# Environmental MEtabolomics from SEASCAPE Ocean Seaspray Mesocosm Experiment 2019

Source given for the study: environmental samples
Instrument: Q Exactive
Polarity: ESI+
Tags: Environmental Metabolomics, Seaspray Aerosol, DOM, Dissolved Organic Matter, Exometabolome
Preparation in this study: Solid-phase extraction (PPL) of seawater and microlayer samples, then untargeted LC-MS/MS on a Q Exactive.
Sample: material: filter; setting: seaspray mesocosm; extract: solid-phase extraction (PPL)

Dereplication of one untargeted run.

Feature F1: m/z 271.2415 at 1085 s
strong (>30%): 271.241 [C20H31+ precursor]
medium (5-30%): 95.085 [C7H11+] 109.101 [C8H13+] 147.116 [C11H15+] 159.117 [C12H15+] 161.132 [C12H17+] 173.132 [C13H17+ loss of C7H14] 175.148 [C13H19+ loss of C7H12] 187.148 [C14H19+ loss of C6H12] 201.163 [C15H21+ loss of C5H10] 215.179 [C16H23+ loss of C4H8] 229.194 [C17H25+ loss of C3H6]
weak (<5%): 81.070 [C6H9+] 107.085 [C8H11+] 119.085 [C9H11+] 121.101 [C9H13+] 123.117 [C9H15+] 131.085 [C10H11+] 133.101 [C10H13+] 135.117 [C10H15+] 137.132 [C10H17+] 145.101 [C11H13+] 149.132 [C11H17+] 163.147 [C12H19+] 177.163 [C13H21+ loss of C7H10] 189.164 [C14H21+ loss of C6H10] 203.179 [C15H23+ loss of C5H8] 228.187 [C17H24+•]
-> The ion is C20H31+.

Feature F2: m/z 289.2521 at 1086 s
strong (>30%): 271.241 [C20H31+ loss of H2O] 289.252 [C20H33O+ precursor]
medium (5-30%): 81.069 [C6H9+] 95.085 [C7H11+] 107.085 [C8H11+] 109.101 [C8H13+] 119.085 [C9H11+] 121.101 [C9H13+] 123.116 [C9H15+] 135.116 [C10H15+] 139.075 147.116 [C11H15+] 159.117 [C12H15+] 161.132 [C12H17+] 165.127 [C11H17O+] 173.132 [C13H17+] 175.058 175.149 [C13H19+] 179.143 [C12H19O+] 187.148 [C14H19+] 189.072 201.072 215.089 215.179 [C16H23+ loss of C4H10O] 229.104 229.194 [C17H25+ loss of C3H8O] 243.211 [C18H27+ loss of C2H6O] 271.206
-> The ion is C20H33O+.

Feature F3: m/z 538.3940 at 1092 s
strong (>30%): 57.033 [C3H5O+] 99.080 [C6H11O+] 115.075 [C6H11O2+] 157.122 [C9H17O2+]
medium (5-30%): 59.049 [C3H7O+] 75.044 [C3H7O2+] 81.070 [C6H9+] 97.065 [C6H9O+]
weak (<5%): 69.069 [C5H9+] 79.053 101.095 117.090 [C6H13O2+] 158.124
-> Likely formula C27H52O9 ([M+NH4]+, ion C27H56NO9+).

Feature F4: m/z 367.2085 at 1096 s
strong (>30%): 255.084 [C10H16NaO6+] 367.209 [C18H32NaO6+ precursor]
medium (5-30%): 139.000 [C4H4NaO4+] 139.073 [C6H12NaO2+] 157.083 [C6H14NaO3+] 251.125 [C12H20NaO4+]
-> Likely formula C18H32O6 ([M+Na]+, ion C18H32NaO6+).

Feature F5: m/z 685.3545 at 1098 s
strong (>30%): 641.365 [C35H54NaO9+ loss of CO2] 685.354 [C36H54NaO11+ precursor]
medium (5-30%): 343.187 [C19H28NaO4+] 373.199 642.367
weak (<5%): 117.879 349.160 393.149 623.348
-> Likely formula C36H54O11 ([M+Na]+, ion C36H54NaO11+).

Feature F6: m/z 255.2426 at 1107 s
strong (>30%): 130.159 [C8H20N+]
medium (5-30%): 131.162 156.138 [C9H18NO+ loss of C6H13N] 255.243 [C15H31N2O+ precursor]
weak (<5%): 57.070
-> Likely formula C15H30N2O ([M+H]+, ion C15H31N2O+).
Chance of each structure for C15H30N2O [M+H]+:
- 0.32 1,1-dibutyl-3-cyclohexylurea, CCCCN(CCCC)C(=O)NC1CCCCC1
- 0.17 3-cyclohexyl-1,1-bis(2-methylpropyl)urea, CC(C)CN(CC(C)C)C(=O)NC1CCCCC1
- 0.51 other

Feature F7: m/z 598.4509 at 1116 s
strong (>30%): 57.033 [C3H5O+] 59.049 [C3H7O+] 99.080 [C6H11O+] 115.075 [C6H11O2+] 157.122 [C9H17O2+]
medium (5-30%): 81.070 [C6H9+] 97.064 [C6H9O+] 101.095 [C6H13O+] 117.091 [C6H13O2+]
weak (<5%): 58.037 79.054 [C6H7+] 87.043 100.084 117.061 117.129 158.125 203.151 211.201 225.818 229.783 272.858 319.888 344.023 360.444 481.563 484.342 497.650 592.189
-> Likely formula C30H60O10 ([M+NH4]+, ion C30H64NO10+). Likely class: Organooxygen compounds.
Chance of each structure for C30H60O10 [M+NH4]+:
- 0.18 C=CCOCC(C)OCC(C)OCC(C)OCC(C)OCC(C)OCC(C)OCC(C)OCC(C)OCC(C)O (in silico)
- 0.05 C=CCOC(C)COC(C)COC(C)COC(C)COC(C)COC(C)COC(C)COC(C)COC(C)CO (in silico)
- 0.77 other

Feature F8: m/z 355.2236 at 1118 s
strong (>30%): 57.070 [C4H9+] 83.085 [C6H11+] 98.984 [H4O4P+] 101.096 [C6H13O+] 143.010 [C2H8O5P+] 199.073 [C6H16O5P+]
medium (5-30%): 55.054 [C4H7+] 125.000 [C2H6O4P+] 200.076
weak (<5%): 59.049 102.099 116.994 142.123 255.135 [C10H24O5P+]
-> Likely formula C16H35O6P ([M+H]+, ion C16H36O6P+).
Chance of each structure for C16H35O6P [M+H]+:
- 0.22 CCCCOCCOP(=O)(OCCCC)OCCOCCCC (in silico)
- 0.78 other
